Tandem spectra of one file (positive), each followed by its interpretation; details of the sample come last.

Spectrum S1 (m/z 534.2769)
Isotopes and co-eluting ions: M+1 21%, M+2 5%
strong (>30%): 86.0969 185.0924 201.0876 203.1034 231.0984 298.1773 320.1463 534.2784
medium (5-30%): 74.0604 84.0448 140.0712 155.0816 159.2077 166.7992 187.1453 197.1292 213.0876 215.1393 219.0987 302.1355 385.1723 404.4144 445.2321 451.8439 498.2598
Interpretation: Ion C22H40N5O10+, likely [M+H]+ of C22H39N5O10; structure open. It comes off at 5.2 min. Energy setting: 35.
Annotated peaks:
74.0604 C3H8NO+
84.0448 C4H6NO+
86.0969 C5H12N+
140.0712 C7H10NO2+
155.0816 C7H11N2O2+
185.0924 C8H13N2O3+
187.1453 C9H19N2O2+
197.1292 C10H17N2O2+
201.0876 C8H13N2O4+
203.1034 C8H15N2O4+
213.0876 C9H13N2O4+
215.1393 C10H19N2O3+
219.0987 C8H15N2O5+
231.0984 C9H15N2O5+
298.1773 C14H24N3O4+
302.1355 C12H20N3O6+
320.1463 C12H22N3O7+
385.1723 C16H25N4O7+
445.2321 C19H33N4O8+
498.2598 C22H36N5O8+
534.2784 C22H40N5O10+ precursor

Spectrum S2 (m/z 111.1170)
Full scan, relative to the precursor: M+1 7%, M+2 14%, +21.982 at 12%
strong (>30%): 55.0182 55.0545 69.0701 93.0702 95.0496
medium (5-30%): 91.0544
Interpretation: Composition C8H15+; not identified further. It comes off at 5.3 min. Energy setting: 35.
Annotated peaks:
55.0545 C4H7+
69.0701 C5H9+

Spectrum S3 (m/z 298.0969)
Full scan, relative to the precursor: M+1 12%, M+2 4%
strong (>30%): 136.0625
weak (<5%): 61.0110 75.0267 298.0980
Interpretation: Neutral formula C11H15N5O3S ([M+H]+); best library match 5'-methylthioadenosine, SMILES S(C)CC1OC(n2cnc3c(N)ncnc32)C(O)C1O. It comes off at 5.5 min. Energy setting: 35.
Annotated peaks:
61.0110 C2H5S+
75.0267 C3H7S+
136.0625 C5H6N5+ protonated adenine
298.0980 C11H16N5O3S+ precursor

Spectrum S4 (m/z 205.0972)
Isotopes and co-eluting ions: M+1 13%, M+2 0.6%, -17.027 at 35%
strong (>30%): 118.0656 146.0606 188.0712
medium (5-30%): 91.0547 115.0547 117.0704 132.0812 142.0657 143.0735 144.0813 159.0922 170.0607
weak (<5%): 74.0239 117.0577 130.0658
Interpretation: Tryptophan, C11H12N2O2, [M+H]+, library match (level 2). SMILES NC(Cc1c[nH]c2ccccc12)C(=O)O. It comes off at 5.5 min. Energy setting: 35.
Annotated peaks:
74.0239 C2H4NO2+
91.0547 C7H7+
115.0547 C9H7+
117.0704 C9H9+
118.0656 C8H8N+ (*c1c[nH]c2ccccc12)
130.0658 C9H8N+ indolylmethyl (quinolinium)
132.0812 C9H10N+ (*Cc1c[nH]c2ccccc12)
142.0657 C10H8N+
143.0735 C10H9N+•
144.0813 C10H10N+
146.0606 C9H8NO+
159.0922 C10H11N2+ tryptophan immonium
170.0607 C11H8NO+
188.0712 C11H10NO2+

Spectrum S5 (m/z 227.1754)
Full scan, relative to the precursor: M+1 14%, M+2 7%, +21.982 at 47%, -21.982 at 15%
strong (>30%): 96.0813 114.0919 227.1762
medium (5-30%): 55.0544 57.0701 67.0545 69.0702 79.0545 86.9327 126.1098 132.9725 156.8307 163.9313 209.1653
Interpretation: Composition C12H23N2O2+; not identified further. It comes off at 5.6 min. Energy setting: 35.
Annotated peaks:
55.0544 C4H7+
57.0701 C4H9+
67.0545 C5H7+
69.0702 C5H9+
79.0545 C6H7+
96.0813 C6H10N+
114.0919 C6H12NO+
209.1653 C12H21N2O+
227.1762 C12H23N2O2+ precursor

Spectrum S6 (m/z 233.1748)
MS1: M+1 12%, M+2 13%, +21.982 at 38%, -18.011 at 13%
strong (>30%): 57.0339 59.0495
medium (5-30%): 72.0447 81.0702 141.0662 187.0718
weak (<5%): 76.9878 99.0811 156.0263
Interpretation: Composition C12H25O4+; not identified further. It comes off at 5.7 min. Energy setting: 35.
Annotated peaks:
57.0339 C3H5O+
59.0495 C3H7O+
76.9878 CHO4+
81.0702 C6H9+

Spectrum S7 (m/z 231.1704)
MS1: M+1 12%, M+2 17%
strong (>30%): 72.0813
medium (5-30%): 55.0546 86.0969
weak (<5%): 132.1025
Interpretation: Ion C11H23N2O3+, likely [M+H]+ of C11H22N2O3; structure open. It comes off at 5.9 min. Energy setting: 35.
Ranked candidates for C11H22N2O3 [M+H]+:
0.08 Valylleucine, CC(C)CC(NC(=O)C(N)C(C)C)C(=O)O
0.05 ValylIsoleucine, CCC(C)C(NC(=O)C(N)C(C)C)C(=O)O
0.87 something else
Annotated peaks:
55.0546 C4H7+
72.0813 C4H10N+
86.0969 C5H12N+

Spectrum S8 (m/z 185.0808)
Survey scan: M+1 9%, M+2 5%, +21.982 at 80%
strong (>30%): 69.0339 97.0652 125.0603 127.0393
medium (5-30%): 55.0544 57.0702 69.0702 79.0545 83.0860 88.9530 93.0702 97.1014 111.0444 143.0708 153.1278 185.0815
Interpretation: Composition C9H13O4+; not identified further. It comes off at 6.1 min. Energy setting: 35.
Annotated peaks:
55.0544 C4H7+
57.0702 C4H9+
69.0339 C4H5O+
69.0702 C5H9+
79.0545 C6H7+
83.0860 C6H11+
93.0702 C7H9+
97.0652 C6H9O+
97.1014 C7H13+
111.0444 C6H7O2+
125.0603 C7H9O2+
127.0393 C6H7O3+
143.0708 C7H11O3+
185.0815 C9H13O4+ precursor

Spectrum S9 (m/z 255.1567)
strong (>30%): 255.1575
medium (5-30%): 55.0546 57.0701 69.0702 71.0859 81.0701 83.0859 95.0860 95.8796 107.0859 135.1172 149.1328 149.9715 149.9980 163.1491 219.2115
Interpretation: Composition C12H24NaO4+; not identified further. This ion alone may not settle the call. It comes off at 6.1 min. Energy setting: 35.
Annotated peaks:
55.0546 C4H7+
57.0701 C4H9+
69.0702 C5H9+
71.0859 C5H11+
81.0701 C6H9+
83.0859 C6H11+
95.0860 C7H11+
107.0859 C8H11+
135.1172 C10H15+
149.1328 C11H17+
163.1491 C12H19+
255.1575 C12H24NaO4+ precursor

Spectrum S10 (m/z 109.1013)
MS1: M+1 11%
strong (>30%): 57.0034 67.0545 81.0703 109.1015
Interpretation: Composition C8H13+; not identified further. May be an in-source fragment. It comes off at 6.3 min. Energy setting: 35.
Annotated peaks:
67.0545 C5H7+
81.0703 C6H9+
109.1015 C8H13+ precursor

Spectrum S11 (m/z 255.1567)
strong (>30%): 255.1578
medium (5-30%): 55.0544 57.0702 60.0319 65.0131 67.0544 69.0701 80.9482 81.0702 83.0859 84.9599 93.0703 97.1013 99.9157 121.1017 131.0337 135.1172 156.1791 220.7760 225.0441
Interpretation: Composition C12H24NaO4+; not identified further. This ion alone may not settle the call. It comes off at 6.5 min. Energy setting: 35.
Annotated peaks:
55.0544 C4H7+
57.0702 C4H9+
67.0544 C5H7+
69.0701 C5H9+
81.0702 C6H9+
83.0859 C6H11+
93.0703 C7H9+
97.1013 C7H13+
121.1017 C9H13+
135.1172 C10H15+
255.1578 C12H24NaO4+ precursor

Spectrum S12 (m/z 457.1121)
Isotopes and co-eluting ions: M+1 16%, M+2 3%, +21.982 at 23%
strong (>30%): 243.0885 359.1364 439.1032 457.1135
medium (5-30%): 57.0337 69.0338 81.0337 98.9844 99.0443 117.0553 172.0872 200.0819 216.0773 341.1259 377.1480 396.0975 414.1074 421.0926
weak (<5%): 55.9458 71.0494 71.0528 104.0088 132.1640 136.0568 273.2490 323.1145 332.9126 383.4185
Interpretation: Level 2: flavin mononucleotide | C17H21N4O9P | [M+H]+ | c12cc(C)c(C)cc1n(CC(O)C(O)C(O)COP(=O)(O)O)c1nc(=O)[nH]c(=O)c-1n2. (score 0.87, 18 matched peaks). It comes off at 6.6 min. Energy setting: 35.
Annotated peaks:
57.0337 C3H5O+
69.0338 C4H5O+
71.0494 C4H7O+
81.0337 C5H5O+
98.9844 H4O4P+
99.0443 C5H7O2+
117.0553 C5H9O3+
172.0872 C10H10N3+
216.0773 C11H10N3O2+
243.0885 C12H11N4O2+ (*n1c2nc(=O)[nH]c(=O)c-2nc2cc(C)c(C)cc21)
359.1364 C17H19N4O5+
377.1480 C17H21N4O6+
396.0975 C16H19N3O7P+
414.1074 C16H21N3O8P+
421.0926 C17H18N4O7P+
439.1032 C17H20N4O8P+
457.1135 C17H22N4O9P+ precursor

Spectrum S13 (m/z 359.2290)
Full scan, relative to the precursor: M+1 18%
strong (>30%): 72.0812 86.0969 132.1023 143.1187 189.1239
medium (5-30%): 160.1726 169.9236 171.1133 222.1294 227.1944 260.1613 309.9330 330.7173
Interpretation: Ion C16H31N4O5+, likely [M+H]+ of C16H30N4O5; structure open. It comes off at 7.0 min. Energy setting: 35.
Annotated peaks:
72.0812 C4H10N+
86.0969 C5H12N+
132.1023 C6H14NO2+
143.1187 C7H15N2O+
171.1133 C8H15N2O2+
189.1239 C8H17N2O3+
260.1613 C11H22N3O4+

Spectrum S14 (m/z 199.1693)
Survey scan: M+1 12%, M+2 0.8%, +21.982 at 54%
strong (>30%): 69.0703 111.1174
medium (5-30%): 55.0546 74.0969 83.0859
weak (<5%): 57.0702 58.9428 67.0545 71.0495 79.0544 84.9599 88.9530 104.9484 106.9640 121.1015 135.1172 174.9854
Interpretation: Composition C12H23O2+; not identified further. It comes off at 7.1 min. Energy setting: 35.
Annotated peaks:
55.0546 C4H7+
69.0703 C5H9+
83.0859 C6H11+
111.1174 C8H15+

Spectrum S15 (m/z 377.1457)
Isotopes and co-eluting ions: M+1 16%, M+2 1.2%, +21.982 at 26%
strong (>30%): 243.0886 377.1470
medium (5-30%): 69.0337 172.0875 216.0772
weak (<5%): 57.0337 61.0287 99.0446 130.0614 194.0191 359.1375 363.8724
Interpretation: Level 2: Riboflavin | C17H20N4O6 | [M+H]+ | Cc1cc2nc3c(=O)[nH]c(=O)nc-3n(CC(O)C(O)C(O)CO)c2cc1C. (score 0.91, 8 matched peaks). It comes off at 7.1 min. Energy setting: 35.
Annotated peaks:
57.0337 C3H5O+
61.0287 C2H5O2+
69.0337 C4H5O+
99.0446 C5H7O2+
172.0875 C10H10N3+
216.0772 C11H10N3O2+
243.0886 C12H11N4O2+ (*n1c2nc(=O)[nH]c(=O)c-2nc2cc(C)c(C)cc21)
359.1375 C17H19N4O5+
377.1470 C17H21N4O6+ precursor

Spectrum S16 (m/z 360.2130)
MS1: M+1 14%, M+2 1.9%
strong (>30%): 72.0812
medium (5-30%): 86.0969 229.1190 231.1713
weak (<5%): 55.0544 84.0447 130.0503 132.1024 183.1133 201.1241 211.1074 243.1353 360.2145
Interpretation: Ion C16H30N3O6+, likely [M+H]+ of C16H29N3O6; structure open. It comes off at 7.2 min. Energy setting: 35.
Annotated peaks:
55.0544 C4H7+
72.0812 C4H10N+
84.0447 C4H6NO+
86.0969 C5H12N+
132.1024 C6H14NO2+
229.1190 C10H17N2O4+
231.1713 C11H23N2O3+
360.2145 C16H30N3O6+ precursor

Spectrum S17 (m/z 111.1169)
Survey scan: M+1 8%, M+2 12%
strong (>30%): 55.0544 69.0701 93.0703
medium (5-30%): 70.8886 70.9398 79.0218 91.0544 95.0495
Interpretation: Composition C8H15+; not identified further. It comes off at 7.2 min. Energy setting: 35.
Annotated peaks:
55.0544 C4H7+
69.0701 C5H9+

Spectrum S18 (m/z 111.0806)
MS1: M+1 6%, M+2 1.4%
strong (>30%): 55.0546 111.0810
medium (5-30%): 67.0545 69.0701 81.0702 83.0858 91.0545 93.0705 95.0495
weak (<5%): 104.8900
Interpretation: Composition C7H11O+; not identified further. It comes off at 7.8 min. Energy setting: 35.
Annotated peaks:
55.0546 C4H7+
67.0545 C5H7+
69.0701 C5H9+
81.0702 C6H9+
83.0858 C6H11+
93.0705 C7H9+
95.0495 C6H7O+
111.0810 C7H11O+ precursor

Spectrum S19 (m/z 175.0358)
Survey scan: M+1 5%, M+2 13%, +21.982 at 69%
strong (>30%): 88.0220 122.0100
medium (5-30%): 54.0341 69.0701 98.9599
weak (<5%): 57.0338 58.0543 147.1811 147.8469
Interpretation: Composition C6H11N2S2+; not identified further. It comes off at 8.0 min. Energy setting: 35.
Annotated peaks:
54.0341 C3H4N+
69.0701 C5H9+
88.0220 C3H6NS+
122.0100 C3H8NS2+

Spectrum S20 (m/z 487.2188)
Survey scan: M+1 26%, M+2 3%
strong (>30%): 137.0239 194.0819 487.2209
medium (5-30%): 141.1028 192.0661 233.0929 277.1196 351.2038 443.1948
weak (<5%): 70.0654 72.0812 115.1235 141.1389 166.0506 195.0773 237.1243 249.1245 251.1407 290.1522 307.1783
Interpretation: Ion C24H31N4O7+, likely [M+H]+ of C24H30N4O7; structure open. It comes off at 8.1 min. Energy setting: 35.
Ranked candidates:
0.19 CC1OC(c2cccc(O)c2O)=NC1C(=O)NCCCNCCCNC(=O)c1cccc(O)c1O as [M+H]+ (in silico)
0.06 CC(O)C(NC(=O)c1cccc(O)c1O)C(=O)NCCCNCCCNC(=O)c1cccc(O)c1O as [M+H-H2O]+
0.75 something else
Annotated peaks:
137.0239 C7H5O3+
141.1028 C7H13N2O+
192.0661 C10H10NO3+
194.0819 C10H12NO3+
233.0929 C12H13N2O3+
237.1243 C12H17N2O3+
249.1245 C13H17N2O3+
277.1196 C14H17N2O4+
307.1783 C15H23N4O3+
351.2038 C17H27N4O4+
443.1948 C22H27N4O6+
487.2209 C24H31N4O7+ precursor

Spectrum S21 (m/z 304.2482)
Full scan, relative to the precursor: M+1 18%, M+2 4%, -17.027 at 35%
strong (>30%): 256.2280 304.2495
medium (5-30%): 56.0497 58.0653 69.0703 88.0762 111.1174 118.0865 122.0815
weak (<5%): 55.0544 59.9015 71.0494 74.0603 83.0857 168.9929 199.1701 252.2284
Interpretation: Composition C16H34NO4+; not identified further. Likely class: Carboxylic acids and derivatives. It comes off at 8.3 min. Energy setting: 35.
Annotated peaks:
55.0544 C4H7+
56.0497 C3H6N+
58.0653 C3H8N+
69.0703 C5H9+
71.0494 C4H7O+
74.0603 C3H8NO+
83.0857 C6H11+
88.0762 C4H10NO+
111.1174 C8H15+
118.0865 C5H12NO2+
122.0815 C4H12NO3+
199.1701 C12H23O2+
256.2280 C15H30NO2+
304.2495 C16H34NO4+ precursor

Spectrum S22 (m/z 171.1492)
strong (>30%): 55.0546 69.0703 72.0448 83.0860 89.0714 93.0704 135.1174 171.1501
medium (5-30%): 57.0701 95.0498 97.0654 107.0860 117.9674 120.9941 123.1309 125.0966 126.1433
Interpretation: Ion C9H19N2O+, likely [M+H]+ of C9H18N2O; structure open. It comes off at 8.4 min. Energy setting: 35.
Ranked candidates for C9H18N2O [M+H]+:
0.17 O=NN1CCCCCCCCC1 (in silico)
0.11 3-Cyclohexyl-1,1-dimethylurea, CN(C)C(=O)NC1CCCCC1
0.04 2,2,6,6-tetramethyl-1-nitrosopiperidine, CC1(C)CCCC(C)(C)N1N=O
0.68 something else
Annotated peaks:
55.0546 C4H7+
57.0701 C4H9+
69.0703 C5H9+
72.0448 C3H6NO+
83.0860 C6H11+
89.0714 C3H9N2O+
93.0704 C7H9+
97.0654 C6H9O+
107.0860 C8H11+
125.0966 C8H13O+
171.1501 C9H19N2O+ precursor

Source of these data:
Source: Vibrio cholerae
Mass spectrometer: Thermo Fusion Orbitrap
Strain: N16961 background
Method: rp pos
Material: bacterial cells
Sample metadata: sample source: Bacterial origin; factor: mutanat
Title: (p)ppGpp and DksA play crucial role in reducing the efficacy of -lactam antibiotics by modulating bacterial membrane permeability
